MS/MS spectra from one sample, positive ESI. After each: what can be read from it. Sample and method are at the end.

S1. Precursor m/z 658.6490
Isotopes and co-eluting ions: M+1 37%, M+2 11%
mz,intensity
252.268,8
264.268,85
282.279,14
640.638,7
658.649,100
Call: Peaks explained: 640.638 C44H82NO+, 282.279 C18H36NO+, 264.268 C18H34N+, 252.268 C17H34N+. The ion is C44H84NO2+. tR 9.3 min. Collision energy 21.

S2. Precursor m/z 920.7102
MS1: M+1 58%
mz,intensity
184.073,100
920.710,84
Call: Lipid: PC 46:5 (C54H98NO8P, [M+H]+). tR 9.4 min. Collision energy 21.

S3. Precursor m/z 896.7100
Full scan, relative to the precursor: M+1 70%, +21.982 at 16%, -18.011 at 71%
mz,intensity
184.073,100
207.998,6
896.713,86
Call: [M+H]+ of PC 44:3, C52H98NO8P (rule-based lipid annotation). Sum composition; the individual chains are not resolved. tR 9.4 min. Collision energy 21.

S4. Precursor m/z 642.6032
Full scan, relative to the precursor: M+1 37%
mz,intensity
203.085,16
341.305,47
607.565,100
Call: Level 3: DG 18:0_18:0 | C39H76O5 | [M+NH4]+. tR 9.4 min. Collision energy 21.

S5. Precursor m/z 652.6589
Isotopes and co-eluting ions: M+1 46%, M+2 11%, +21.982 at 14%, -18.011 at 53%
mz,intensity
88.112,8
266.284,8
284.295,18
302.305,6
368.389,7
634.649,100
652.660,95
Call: Neutral losses: H2O (water) to 634.649. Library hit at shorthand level: Cer 42:0;O2 | C42H85NO3 | [M+H]+. tR 9.5 min. Collision energy 21.

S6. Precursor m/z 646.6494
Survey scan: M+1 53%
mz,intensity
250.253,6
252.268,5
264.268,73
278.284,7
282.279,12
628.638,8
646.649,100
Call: The ion is C43H84NO2+. Class: Sphingolipids. tR 9.5 min. Collision energy 21.

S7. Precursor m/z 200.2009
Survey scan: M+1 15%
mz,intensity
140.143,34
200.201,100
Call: The ion is C12H26NO+. tR 9.6 min. Collision energy 21.

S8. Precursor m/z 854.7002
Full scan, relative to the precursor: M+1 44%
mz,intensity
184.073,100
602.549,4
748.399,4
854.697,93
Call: Assigned ions: 602.549 C39H72NO3+, 184.073 C5H15NO4P+. Lipid: PC O-42:3 (C50H96NO7P, [M+H]+). Only the total of carbons and double bonds is known. tR 9.6 min. Collision energy 21.

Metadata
Species: Homo sapiens; human cytomegalovirus
Instrument: Thermo Orbitrap Exploris 240
This injection: treatment: HCMV infection with vehicle (water); time: 72 hours post infection; method: positive mode, reversed phase C18; material: cultured primary fibroblast cells; strain: primary human foreskin fibroblasts (HFF); chromatography: Reversed phase; Phenomenex Kinetex C18 (100 x 2.1mm,2.6um)
Title: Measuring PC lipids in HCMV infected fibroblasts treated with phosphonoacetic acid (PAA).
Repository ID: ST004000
